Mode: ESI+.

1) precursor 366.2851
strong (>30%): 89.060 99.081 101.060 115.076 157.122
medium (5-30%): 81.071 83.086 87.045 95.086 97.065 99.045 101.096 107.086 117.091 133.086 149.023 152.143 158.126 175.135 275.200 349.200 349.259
Likely formula C18H36O6 ([M+NH4]+, ion C18H40NO6+). Elutes at 249 s.
Chance of each structure for C18H36O6 [M+NH4]+: CC1COC(C)COC(C)COC(C)COC(C)COC(C)CO1: 7%; 1,5,9,13,17,21-hexaoxacyclotetracosane, C1COCCCOCCCOCCCOCCCOCCCOC1: 4%; C=CCOCC(C)OCC(C)OCC(C)OCC(C)OCC(C)O: 4%; not listed: 85%
Assigned peaks: 81.071 C6H9+; 83.086 C6H11+; 87.045 C4H7O2+; 89.060 C4H9O2+; 95.086 C7H11+; 97.065 C6H9O+; 99.045 C5H7O2+; 99.081 C6H11O+; 101.060 C5H9O2+; 101.096 C6H13O+; 107.086 C8H11+; 115.076 C6H11O2+; 117.091 C6H13O2+; 152.143 C10H18N+; 157.122 C9H17O2+; 349.259 C18H37O6+

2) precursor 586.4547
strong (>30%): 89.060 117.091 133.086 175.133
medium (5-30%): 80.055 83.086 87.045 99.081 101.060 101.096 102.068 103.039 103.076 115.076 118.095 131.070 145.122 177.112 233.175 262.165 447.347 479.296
Likely formula C29H60O10 ([M+NH4]+, ion C29H64NO10+). Elutes at 255 s.
Assigned peaks: 83.086 C6H11+; 87.045 C4H7O2+; 89.060 C4H9O2+; 99.081 C6H11O+; 101.060 C5H9O2+; 101.096 C6H13O+; 103.039 C4H7O3+; 103.076 C5H11O2+; 115.076 C6H11O2+; 117.091 C6H13O2+; 131.070 C6H11O3+; 145.122 C8H17O2+; 175.133 C9H19O3+; 233.175 C12H25O4+; 262.165 C12H24NO5+

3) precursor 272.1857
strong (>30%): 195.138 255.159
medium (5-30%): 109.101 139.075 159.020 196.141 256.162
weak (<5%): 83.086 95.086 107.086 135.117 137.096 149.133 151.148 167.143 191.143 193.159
The ion is C14H26NO4+. Elutes at 255 s.
Assigned peaks: 109.101 C8H13+; 137.096 C9H13O+; 139.075 C8H11O2+; 149.133 C11H17+; 151.148 C11H19+; 195.138 C12H19O2+; 255.159 C14H23O4+

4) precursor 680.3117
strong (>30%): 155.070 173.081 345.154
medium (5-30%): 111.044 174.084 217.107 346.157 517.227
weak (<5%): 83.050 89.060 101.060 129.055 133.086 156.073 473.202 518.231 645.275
Likely formula C30H46O16 ([M+NH4]+, ion C30H50NO16+). Elutes at 256 s.
Chance of each structure for C30H46O16 [M+NH4]+: O=C(O)CCCCC(=O)OCCOC(=O)CCCCC(=O)OCCOC(=O)CCCCC(=O)OCCOC(=O)CCCCC(=O)O (in silico): 19%; not listed: 81%
Assigned peaks: 111.044 C6H7O2+; 155.070 C8H11O3+; 173.081 C8H13O4+; 217.107 C10H17O5+; 345.154 C16H25O8+; 517.227 C24H37O12+

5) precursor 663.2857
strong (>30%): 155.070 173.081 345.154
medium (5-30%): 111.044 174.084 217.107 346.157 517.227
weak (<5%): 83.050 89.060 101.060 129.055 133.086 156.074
The ion is C30H47O16+. Another ion of the same compound would help confirm this. Elutes at 256 s.
Assigned peaks: 89.060 C4H9O2+; 111.044 C6H7O2+; 155.070 C8H11O3+; 173.081 C8H13O4+; 217.107 C10H17O5+; 345.154 C16H25O8+; 517.227 C24H37O12+

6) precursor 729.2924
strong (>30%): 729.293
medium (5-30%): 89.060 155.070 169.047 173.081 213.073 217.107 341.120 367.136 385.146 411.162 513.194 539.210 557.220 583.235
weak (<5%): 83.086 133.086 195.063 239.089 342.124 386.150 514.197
Likely formula C32H50O17 ([M+Na]+, ion C32H50NaO17+). Likely class: Carboxylic acids and derivatives. Elutes at 256 s.
Assigned peaks: 83.086 C6H11+; 89.060 C4H9O2+; 155.070 C8H11O3+; 169.047 C6H10NaO4+; 173.081 C8H13O4+; 195.063 C8H12NaO4+; 213.073 C8H14NaO5+; 217.107 C10H17O5+; 239.089 C10H16NaO5+; 341.120 C14H22NaO8+; 367.136 C16H24NaO8+; 385.146 C16H26NaO9+; 411.162 C18H28NaO9+; 513.194 C22H34NaO12+; 539.210 C24H36NaO12+; 557.220 C24H38NaO13+; 583.235 C26H40NaO13+; 729.293 C32H50NaO17+ precursor

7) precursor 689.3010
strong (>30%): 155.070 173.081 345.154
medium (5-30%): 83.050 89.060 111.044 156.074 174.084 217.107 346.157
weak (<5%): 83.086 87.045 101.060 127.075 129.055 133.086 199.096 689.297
Tentative composition C32H49O16+. Elutes at 257 s.
Chance of each structure for C16H24O8 [2M+H]+: 1,4,11,14-tetraoxacycloicosane-5,10,15,20-tetrone, O=C1CCCCC(=O)OCCOC(=O)CCCCC(=O)OCCO1: 30%; not listed: 70%
Assigned peaks: 83.050 C5H7O+; 89.060 C4H9O2+; 101.060 C5H9O2+; 111.044 C6H7O2+; 129.055 C6H9O3+; 155.070 C8H11O3+; 173.081 C8H13O4+; 217.107 C10H17O5+; 345.154 C16H25O8+; 689.297 C32H49O16+ precursor

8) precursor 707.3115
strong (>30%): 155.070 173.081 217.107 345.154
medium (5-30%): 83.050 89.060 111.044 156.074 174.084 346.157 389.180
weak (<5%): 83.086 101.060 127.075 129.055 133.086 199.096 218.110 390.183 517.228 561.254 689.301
Likely formula C32H50O17 ([M+H]+, ion C32H51O17+). Likely class: Carboxylic acids and derivatives. Another ion of the same compound would help confirm this. Elutes at 257 s.
Assigned peaks: 83.050 C5H7O+; 89.060 C4H9O2+; 111.044 C6H7O2+; 129.055 C6H9O3+; 155.070 C8H11O3+; 173.081 C8H13O4+; 217.107 C10H17O5+; 345.154 C16H25O8+; 389.180 C18H29O9+; 517.228 C24H37O12+

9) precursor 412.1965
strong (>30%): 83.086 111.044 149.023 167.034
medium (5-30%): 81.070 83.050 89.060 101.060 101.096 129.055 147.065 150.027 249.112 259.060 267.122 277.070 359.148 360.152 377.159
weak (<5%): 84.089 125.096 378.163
Likely formula C20H26O8 ([M+NH4]+, ion C20H30NO8+). Elutes at 263 s.
Assigned peaks: 81.070 C6H9+; 83.050 C5H7O+; 83.086 C6H11+; 89.060 C4H9O2+; 101.060 C5H9O2+; 101.096 C6H13O+; 111.044 C6H7O2+; 125.096 C8H13O+; 129.055 C6H9O3+; 147.065 C6H11O4+; 149.023 C8H5O3+; 167.034 C8H7O4+; 249.112 C14H17O4+; 267.122 C14H19O5+; 359.148 C20H23O6+; 377.159 C20H25O7+

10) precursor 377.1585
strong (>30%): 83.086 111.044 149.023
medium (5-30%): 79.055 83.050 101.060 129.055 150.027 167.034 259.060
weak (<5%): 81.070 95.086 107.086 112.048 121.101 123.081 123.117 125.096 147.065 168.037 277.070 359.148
Tentative composition C20H25O7+. Another ion of the same compound would help confirm this. Elutes at 264 s.
Assigned peaks: 79.055 C6H7+; 81.070 C6H9+; 83.050 C5H7O+; 83.086 C6H11+; 95.086 C7H11+; 101.060 C5H9O2+; 111.044 C6H7O2+; 123.117 C9H15+; 125.096 C8H13O+; 129.055 C6H9O3+; 149.023 C8H5O3+; 167.034 C8H7O4+; 259.060 C14H11O5+

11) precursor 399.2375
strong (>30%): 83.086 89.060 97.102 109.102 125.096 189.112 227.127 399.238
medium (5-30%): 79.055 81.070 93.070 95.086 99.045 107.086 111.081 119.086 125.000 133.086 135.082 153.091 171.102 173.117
The ion is C21H35O7+. Elutes at 264 s.
Assigned peaks: 79.055 C6H7+; 81.070 C6H9+; 83.086 C6H11+; 89.060 C4H9O2+; 93.070 C7H9+; 95.086 C7H11+; 97.102 C7H13+; 99.045 C5H7O2+; 107.086 C8H11+; 109.102 C8H13+; 111.081 C7H11O+; 119.086 C9H11+; 125.096 C8H13O+; 153.091 C9H13O2+; 171.102 C9H15O3+; 173.117 C9H17O3+; 189.112 C9H17O4+; 227.127 C12H19O4+; 399.238 C21H35O7+ precursor

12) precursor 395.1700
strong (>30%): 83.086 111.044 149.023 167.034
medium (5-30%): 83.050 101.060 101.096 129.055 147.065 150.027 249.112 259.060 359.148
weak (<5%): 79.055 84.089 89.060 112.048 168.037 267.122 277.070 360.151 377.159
Likely formula C20H26O8 ([M+H]+, ion C20H27O8+). Elutes at 264 s.
Assigned peaks: 83.050 C5H7O+; 83.086 C6H11+; 101.060 C5H9O2+; 101.096 C6H13O+; 111.044 C6H7O2+; 129.055 C6H9O3+; 147.065 C6H11O4+; 149.023 C8H5O3+; 167.034 C8H7O4+; 249.112 C14H17O4+; 267.122 C14H19O5+; 277.070 C14H13O6+; 359.148 C20H23O6+

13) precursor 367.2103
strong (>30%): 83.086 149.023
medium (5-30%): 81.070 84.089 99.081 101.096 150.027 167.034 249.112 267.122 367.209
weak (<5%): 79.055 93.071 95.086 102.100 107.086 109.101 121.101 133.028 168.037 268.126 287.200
Likely formula C20H30O6 ([M+H]+, ion C20H31O6+). Elutes at 266 s.
Chance of each structure for C20H30O6 [M+H]+: bis(6-hydroxyhexyl) benzene-1,3-dicarboxylate, O=C(OCCCCCCO)c1cccc(C(=O)OCCCCCCO)c1: 14%; bis(6-hydroxyhexyl) benzene-1,4-dicarboxylate, O=C(OCCCCCCO)c1ccc(C(=O)OCCCCCCO)cc1: 7%; not listed: 79%
Assigned peaks: 81.070 C6H9+; 83.086 C6H11+; 95.086 C7H11+; 99.081 C6H11O+; 101.096 C6H13O+; 149.023 C8H5O3+; 167.034 C8H7O4+; 249.112 C14H17O4+; 267.122 C14H19O5+; 367.209 C20H31O6+ precursor

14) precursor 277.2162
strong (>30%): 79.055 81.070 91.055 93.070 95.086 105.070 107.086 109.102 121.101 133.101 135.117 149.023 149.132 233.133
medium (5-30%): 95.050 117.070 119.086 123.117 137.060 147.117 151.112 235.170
Level 3: C18H30O3 | [M+H-H2O]+ | FA 18:3;O or isomer. Elutes at 267 s.
Assigned peaks: 79.055 C6H7+; 81.070 C6H9+; 91.055 C7H7+; 93.070 C7H9+; 95.050 C6H7O+; 95.086 C7H11+; 105.070 C8H9+; 107.086 C8H11+; 109.102 C8H13+; 117.070 C9H9+; 119.086 C9H11+; 121.101 C9H13+; 123.117 C9H15+; 135.117 C10H15+; 147.117 C11H15+; 149.132 C11H17+; 151.112 C10H15O+; 235.170 C15H23O2+

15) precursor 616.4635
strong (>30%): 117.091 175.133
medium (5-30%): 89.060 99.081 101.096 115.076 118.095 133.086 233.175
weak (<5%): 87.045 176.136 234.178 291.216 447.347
[M+NH4]+ of C30H62O11: PPG (10), CC(O)COC(C)COC(C)COC(C)COC(C)COC(C)COC(C)COC(C)COC(C)COC(C)CO, or an isomer much like it. Likely class: Organooxygen compounds. Elutes at 270 s.
Chance of each structure for C30H62O11 [M+NH4]+: PPG (10), CC(O)COC(C)COC(C)COC(C)COC(C)COC(C)COC(C)COC(C)COC(C)COC(C)CO: 47%; CC(O)COC(C)COC(C)COC(C)COC(C)COCC(C)OCC(C)OCC(C)OCC(C)OCC(C)O: 10%; not listed: 43%
Assigned peaks: 89.060 C4H9O2+; 99.081 C6H11O+; 101.096 C6H13O+; 115.076 C6H11O2+; 117.091 C6H13O2+; 175.133 C9H19O3+; 233.175 C12H25O4+; 291.216 C15H31O5+

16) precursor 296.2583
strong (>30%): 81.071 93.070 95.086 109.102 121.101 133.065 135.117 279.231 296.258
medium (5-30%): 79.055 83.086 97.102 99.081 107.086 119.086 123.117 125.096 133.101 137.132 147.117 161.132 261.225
The ion is C18H34NO2+. Elutes at 271 s.
Assigned peaks: 79.055 C6H7+; 81.071 C6H9+; 83.086 C6H11+; 93.070 C7H9+; 95.086 C7H11+; 97.102 C7H13+; 99.081 C6H11O+; 107.086 C8H11+; 109.102 C8H13+; 119.086 C9H11+; 121.101 C9H13+; 123.117 C9H15+; 125.096 C8H13O+; 133.065 C9H9O+; 135.117 C10H15+; 137.132 C10H17+; 147.117 C11H15+; 161.132 C12H17+; 279.231 C18H31O2+; 296.258 C18H34NO2+ precursor

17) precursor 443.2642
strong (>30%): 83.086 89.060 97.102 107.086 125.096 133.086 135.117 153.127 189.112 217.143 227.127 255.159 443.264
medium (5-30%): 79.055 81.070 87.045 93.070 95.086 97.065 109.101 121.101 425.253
The ion is C23H39O8+. Elutes at 272 s.
Assigned peaks: 79.055 C6H7+; 81.070 C6H9+; 83.086 C6H11+; 87.045 C4H7O2+; 89.060 C4H9O2+; 93.070 C7H9+; 95.086 C7H11+; 97.065 C6H9O+; 97.102 C7H13+; 107.086 C8H11+; 109.101 C8H13+; 121.101 C9H13+; 125.096 C8H13O+; 135.117 C10H15+; 153.127 C10H17O+; 189.112 C9H17O4+; 217.143 C11H21O4+; 227.127 C12H19O4+; 255.159 C14H23O4+; 425.253 C23H37O7+; 443.264 C23H39O8+ precursor

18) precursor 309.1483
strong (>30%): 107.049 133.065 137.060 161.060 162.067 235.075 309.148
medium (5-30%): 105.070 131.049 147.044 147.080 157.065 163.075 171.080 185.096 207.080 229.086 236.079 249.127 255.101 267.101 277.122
The ion is C20H21O3+. Elutes at 273 s.
Assigned peaks: 105.070 C8H9+; 107.049 C7H7O+; 131.049 C9H7O+; 133.065 C9H9O+; 137.060 C8H9O2+; 147.044 C9H7O2+; 147.080 C10H11O+; 157.065 C11H9O+; 161.060 C10H9O2+; 162.067 C10H10O2+•; 163.075 C10H11O2+; 171.080 C12H11O+; 185.096 C13H13O+; 207.080 C15H11O+; 229.086 C14H13O3+; 235.075 C16H11O2+; 249.127 C18H17O+; 255.101 C16H15O3+; 267.101 C17H15O3+; 277.122 C19H17O2+; 309.148 C20H21O3+ precursor

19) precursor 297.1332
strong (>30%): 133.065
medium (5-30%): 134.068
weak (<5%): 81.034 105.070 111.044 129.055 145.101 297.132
Likely formula C15H20O6 ([M+H]+, ion C15H21O6+). Elutes at 279 s.
Assigned peaks: 133.065 C9H9O+; 145.101 C11H13+; 297.132 C15H21O6+ precursor

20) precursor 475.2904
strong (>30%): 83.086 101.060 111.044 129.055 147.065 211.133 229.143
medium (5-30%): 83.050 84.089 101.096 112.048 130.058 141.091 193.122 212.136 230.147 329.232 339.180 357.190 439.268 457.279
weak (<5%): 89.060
Likely formula C24H42O9 ([M+H]+, ion C24H43O9+). Elutes at 280 s.
Chance of each structure for C24H42O9 [M+H]+: O=C(O)CCCCC(=O)OCCCCCCOC(=O)CCCCC(=O)OCCCCCCO (in silico): 12%; not listed: 88%
Assigned peaks: 83.050 C5H7O+; 83.086 C6H11+; 89.060 C4H9O2+; 101.060 C5H9O2+; 101.096 C6H13O+; 111.044 C6H7O2+; 129.055 C6H9O3+; 141.091 C8H13O2+; 147.065 C6H11O4+; 193.122 C12H17O2+; 211.133 C12H19O3+; 229.143 C12H21O4+; 329.232 C18H33O5+; 357.190 C18H29O7+; 439.268 C24H39O7+; 457.279 C24H41O8+

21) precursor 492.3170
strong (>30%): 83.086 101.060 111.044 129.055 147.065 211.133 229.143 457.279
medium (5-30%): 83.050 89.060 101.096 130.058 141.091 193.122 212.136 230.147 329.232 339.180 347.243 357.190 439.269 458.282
Likely formula C24H42O9 ([M+NH4]+, ion C24H46NO9+). Elutes at 280 s.
Chance of each structure for C24H42O9 [M+NH4]+: O=C(O)CCCCC(=O)OCCCCCCOC(=O)CCCCC(=O)OCCCCCCO (in silico): 15%; not listed: 85%
Assigned peaks: 83.050 C5H7O+; 83.086 C6H11+; 89.060 C4H9O2+; 101.060 C5H9O2+; 101.096 C6H13O+; 111.044 C6H7O2+; 129.055 C6H9O3+; 141.091 C8H13O2+; 147.065 C6H11O4+; 193.122 C12H17O2+; 211.133 C12H19O3+; 229.143 C12H21O4+; 329.232 C18H33O5+; 347.243 C18H35O6+; 439.269 C24H39O7+; 457.279 C24H41O8+

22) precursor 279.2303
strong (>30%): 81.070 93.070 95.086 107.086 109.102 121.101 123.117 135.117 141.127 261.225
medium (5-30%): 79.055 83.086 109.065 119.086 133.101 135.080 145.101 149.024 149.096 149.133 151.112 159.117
The ion is C18H31O2+. Elutes at 284 s.
Assigned peaks: 79.055 C6H7+; 81.070 C6H9+; 83.086 C6H11+; 93.070 C7H9+; 95.086 C7H11+; 107.086 C8H11+; 109.065 C7H9O+; 109.102 C8H13+; 119.086 C9H11+; 121.101 C9H13+; 123.117 C9H15+; 135.080 C9H11O+; 135.117 C10H15+; 141.127 C9H17O+; 145.101 C11H13+; 149.096 C10H13O+; 149.133 C11H17+; 151.112 C10H15O+

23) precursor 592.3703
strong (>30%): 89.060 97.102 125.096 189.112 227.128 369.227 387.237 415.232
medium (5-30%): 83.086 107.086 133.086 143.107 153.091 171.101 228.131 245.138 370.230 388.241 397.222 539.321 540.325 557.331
Likely formula C29H50O11 ([M+NH4]+, ion C29H54NO11+). Elutes at 289 s.
Assigned peaks: 83.086 C6H11+; 89.060 C4H9O2+; 97.102 C7H13+; 107.086 C8H11+; 125.096 C8H13O+; 143.107 C8H15O2+; 153.091 C9H13O2+; 171.101 C9H15O3+; 189.112 C9H17O4+; 227.128 C12H19O4+; 245.138 C12H21O5+; 369.227 C20H33O6+; 387.237 C20H35O7+; 415.232 C21H35O8+; 539.321 C29H47O9+; 557.331 C29H49O10+

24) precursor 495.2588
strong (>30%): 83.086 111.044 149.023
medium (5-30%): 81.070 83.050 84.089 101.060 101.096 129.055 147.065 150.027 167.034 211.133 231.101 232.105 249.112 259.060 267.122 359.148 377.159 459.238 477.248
The ion is C26H39O9+. Elutes at 299 s.
Assigned peaks: 81.070 C6H9+; 83.050 C5H7O+; 83.086 C6H11+; 101.060 C5H9O2+; 101.096 C6H13O+; 111.044 C6H7O2+; 129.055 C6H9O3+; 147.065 C6H11O4+; 149.023 C8H5O3+; 167.034 C8H7O4+; 211.133 C12H19O3+; 231.101 C14H15O3+; 249.112 C14H17O4+; 259.060 C14H11O5+; 267.122 C14H19O5+; 377.159 C20H25O7+; 459.238 C26H35O7+; 477.248 C26H37O8+

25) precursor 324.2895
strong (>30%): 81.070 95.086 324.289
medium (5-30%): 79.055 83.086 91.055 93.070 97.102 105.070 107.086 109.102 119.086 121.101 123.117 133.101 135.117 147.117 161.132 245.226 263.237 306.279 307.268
The ion is C20H38NO2+. Elutes at 303 s.
Assigned peaks: 79.055 C6H7+; 81.070 C6H9+; 83.086 C6H11+; 91.055 C7H7+; 93.070 C7H9+; 95.086 C7H11+; 97.102 C7H13+; 105.070 C8H9+; 107.086 C8H11+; 109.102 C8H13+; 119.086 C9H11+; 121.101 C9H13+; 123.117 C9H15+; 135.117 C10H15+; 147.117 C11H15+; 161.132 C12H17+; 245.226 C18H29+; 263.237 C18H31O+; 306.279 C20H36NO+; 324.289 C20H38NO2+ precursor

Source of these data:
Organism: Homo sapiens
MS platform: Q Exactive
Preparation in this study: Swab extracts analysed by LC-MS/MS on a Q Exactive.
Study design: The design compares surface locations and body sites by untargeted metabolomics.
Material: skin swab
Area: left
Title: MS Human habitat Group 3
